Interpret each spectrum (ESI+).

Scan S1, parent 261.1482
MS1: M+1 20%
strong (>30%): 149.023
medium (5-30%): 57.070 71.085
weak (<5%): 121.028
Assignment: The ion is C16H21O3+. Class: Benzene and substituted derivatives. Estimated probability 1.00. Eluted at 29.8 min. CE 30.
Peak formulas, by exact mass: 149.023 = C8H5O3+; 71.085 = C5H11+; 57.070 = C4H9+

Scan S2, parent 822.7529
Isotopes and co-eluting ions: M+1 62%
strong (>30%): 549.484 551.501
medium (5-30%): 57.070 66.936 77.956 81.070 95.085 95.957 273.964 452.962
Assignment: Level 3: TG 48:1 | C51H96O6 | [M+NH4]+. Eluted at 29.8 min. CE 30.
Peak formulas, by exact mass: 551.501 = C35H67O4+; 95.085 = C7H11+; 81.070 = C6H9+; 57.070 = C4H9+

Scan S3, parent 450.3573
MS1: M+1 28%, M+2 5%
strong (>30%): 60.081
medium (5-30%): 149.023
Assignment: Tentative composition C27H48NO4+. Estimated probability 0.56. Eluted at 29.8 min. CE 30.
Peak formulas, by exact mass: 149.023 = C8H5O3+; 60.081 = C3H10N+

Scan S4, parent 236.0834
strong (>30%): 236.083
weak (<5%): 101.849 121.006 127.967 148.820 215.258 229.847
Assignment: Unknown. Eluted at 29.8 min. CE 30.

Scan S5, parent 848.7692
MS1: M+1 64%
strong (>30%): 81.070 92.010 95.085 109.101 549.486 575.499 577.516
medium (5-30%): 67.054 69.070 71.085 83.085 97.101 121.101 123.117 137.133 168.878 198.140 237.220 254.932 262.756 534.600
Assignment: [M+NH4]+ of TG 50:2, C53H98O6 (rule-based lipid annotation). Eluted at 29.8 min. CE 30.
Peak formulas, by exact mass: 577.516 = C37H69O4+; 549.486 = C35H65O4+; 198.140 = C15H18+•; 123.117 = C9H15+; 121.101 = C9H13+; 109.101 = C8H13+; 97.101 = C7H13+; 95.085 = C7H11+; 83.085 = C6H11+; 81.070 = C6H9+; 71.085 = C5H11+; 69.070 = C5H9+; 67.054 = C5H7+

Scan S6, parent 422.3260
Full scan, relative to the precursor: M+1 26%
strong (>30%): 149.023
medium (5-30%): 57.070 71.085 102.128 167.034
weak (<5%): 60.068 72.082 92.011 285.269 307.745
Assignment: C25H44NO4+; most likely C25H40O4 as [M+NH4]+. No structure assigned. Class: Benzene and substituted derivatives. Estimated probability 0.92. Eluted at 29.8 min. CE 30.
Peak formulas, by exact mass: 167.034 = C8H7O4+; 149.023 = C8H5O3+; 71.085 = C5H11+; 57.070 = C4H9+

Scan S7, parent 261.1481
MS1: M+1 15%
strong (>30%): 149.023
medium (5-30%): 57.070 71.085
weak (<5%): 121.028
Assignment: The ion is C16H21O3+. Class: Benzene and substituted derivatives. Estimated probability 1.00. Eluted at 29.9 min. CE 30.
Peak formulas, by exact mass: 149.023 = C8H5O3+; 71.085 = C5H11+; 57.070 = C4H9+

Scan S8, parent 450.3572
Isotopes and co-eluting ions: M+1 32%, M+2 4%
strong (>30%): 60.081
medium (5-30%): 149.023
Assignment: The ion is C27H48NO4+. Estimated probability 0.97. Eluted at 29.9 min. CE 30.
Peak formulas, by exact mass: 149.023 = C8H5O3+; 60.081 = C3H10N+

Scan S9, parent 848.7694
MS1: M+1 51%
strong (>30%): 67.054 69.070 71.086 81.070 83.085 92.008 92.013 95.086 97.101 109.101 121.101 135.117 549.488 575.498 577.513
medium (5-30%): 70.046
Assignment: The ion is C53H102NO6+. Class: Glycerolipids. Estimated probability 1.00. Eluted at 29.9 min. CE 30.
Peak formulas, by exact mass: 549.488 = C35H65O4+; 135.117 = C10H15+; 121.101 = C9H13+; 109.101 = C8H13+; 97.101 = C7H13+; 95.086 = C7H11+; 83.085 = C6H11+; 81.070 = C6H9+; 71.086 = C5H11+; 69.070 = C5H9+; 67.054 = C5H7+

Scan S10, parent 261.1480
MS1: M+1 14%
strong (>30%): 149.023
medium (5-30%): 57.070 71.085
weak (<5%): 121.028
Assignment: The ion is C16H21O3+. Class: Benzene and substituted derivatives. Estimated probability 1.00. Eluted at 30.0 min. CE 30.
Peak formulas, by exact mass: 149.023 = C8H5O3+; 71.085 = C5H11+; 57.070 = C4H9+

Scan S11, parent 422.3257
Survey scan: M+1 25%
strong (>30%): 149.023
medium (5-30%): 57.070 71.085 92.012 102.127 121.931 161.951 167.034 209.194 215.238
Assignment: C25H44NO4+; most likely C25H40O4 as [M+NH4]+. No structure assigned. Class: Benzene and substituted derivatives. Estimated probability 0.92. Eluted at 30.0 min. CE 30.
Peak formulas, by exact mass: 167.034 = C8H7O4+; 149.023 = C8H5O3+; 71.085 = C5H11+; 57.070 = C4H9+

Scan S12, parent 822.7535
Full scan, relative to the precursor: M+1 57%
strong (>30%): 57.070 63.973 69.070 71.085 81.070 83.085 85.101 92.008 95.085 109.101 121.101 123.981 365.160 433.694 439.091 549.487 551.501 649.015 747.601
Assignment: The ion is C51H100NO6+. Class: Glycerolipids. Estimated probability 1.00. Eluted at 30.0 min. CE 30.
Peak formulas, by exact mass: 551.501 = C35H67O4+; 549.487 = C35H65O4+; 121.101 = C9H13+; 109.101 = C8H13+; 95.085 = C7H11+; 85.101 = C6H13+; 83.085 = C6H11+; 81.070 = C6H9+; 71.085 = C5H11+; 69.070 = C5H9+; 57.070 = C4H9+

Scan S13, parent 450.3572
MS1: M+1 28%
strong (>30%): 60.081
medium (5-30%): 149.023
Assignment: Tentative composition C27H48NO4+. Estimated probability 0.56. Eluted at 30.0 min. CE 30.
Peak formulas, by exact mass: 149.023 = C8H5O3+; 60.081 = C3H10N+

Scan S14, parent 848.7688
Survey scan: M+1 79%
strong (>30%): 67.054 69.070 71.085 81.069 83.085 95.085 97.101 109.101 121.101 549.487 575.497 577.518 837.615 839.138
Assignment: C53H102NO6+; most likely C53H98O6 as [M+NH4]+. No structure assigned. Class: Glycerolipids. Estimated probability 1.00. Eluted at 30.1 min. CE 30.
Peak formulas, by exact mass: 577.518 = C37H69O4+; 549.487 = C35H65O4+; 121.101 = C9H13+; 109.101 = C8H13+; 97.101 = C7H13+; 95.085 = C7H11+; 83.085 = C6H11+; 81.069 = C6H9+; 71.085 = C5H11+; 69.070 = C5H9+; 67.054 = C5H7+

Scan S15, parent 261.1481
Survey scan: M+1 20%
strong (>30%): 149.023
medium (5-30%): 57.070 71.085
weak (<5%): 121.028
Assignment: The ion is C16H21O3+. Class: Benzene and substituted derivatives. Estimated probability 1.00. Eluted at 30.1 min. CE 30.
Peak formulas, by exact mass: 149.023 = C8H5O3+; 71.085 = C5H11+; 57.070 = C4H9+

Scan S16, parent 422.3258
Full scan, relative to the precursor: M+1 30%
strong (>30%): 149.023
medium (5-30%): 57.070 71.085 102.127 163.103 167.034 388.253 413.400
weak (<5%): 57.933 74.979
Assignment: C25H44NO4+; most likely C25H40O4 as [M+NH4]+. No structure assigned. Class: Benzene and substituted derivatives. Estimated probability 0.93. Eluted at 30.1 min. CE 30.
Peak formulas, by exact mass: 167.034 = C8H7O4+; 149.023 = C8H5O3+; 71.085 = C5H11+; 57.070 = C4H9+

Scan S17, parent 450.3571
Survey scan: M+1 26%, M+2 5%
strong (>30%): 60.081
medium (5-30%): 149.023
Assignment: Tentative composition C27H48NO4+. Estimated probability 0.56. Eluted at 30.1 min. CE 30.
Peak formulas, by exact mass: 149.023 = C8H5O3+; 60.081 = C3H10N+

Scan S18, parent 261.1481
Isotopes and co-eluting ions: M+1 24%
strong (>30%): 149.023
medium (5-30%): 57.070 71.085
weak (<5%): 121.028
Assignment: The ion is C16H21O3+. Class: Benzene and substituted derivatives. Estimated probability 1.00. Eluted at 30.2 min. CE 30.
Peak formulas, by exact mass: 149.023 = C8H5O3+; 71.085 = C5H11+; 57.070 = C4H9+

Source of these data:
Species: Mus musculus
Instrument: Thermo Q Exactive Orbitrap
Preparation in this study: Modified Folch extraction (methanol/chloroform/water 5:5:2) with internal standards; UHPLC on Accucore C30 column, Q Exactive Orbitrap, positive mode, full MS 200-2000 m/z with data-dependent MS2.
Sample: cobalamin: 500 nM; dose: 100 uM; material: differentiated adipocytes (cultured cells); strain: 3T3-L1; treatment: iso-FA 16:0[D7] tracer; time: 96 h; genotype: Bckdha knockout
Data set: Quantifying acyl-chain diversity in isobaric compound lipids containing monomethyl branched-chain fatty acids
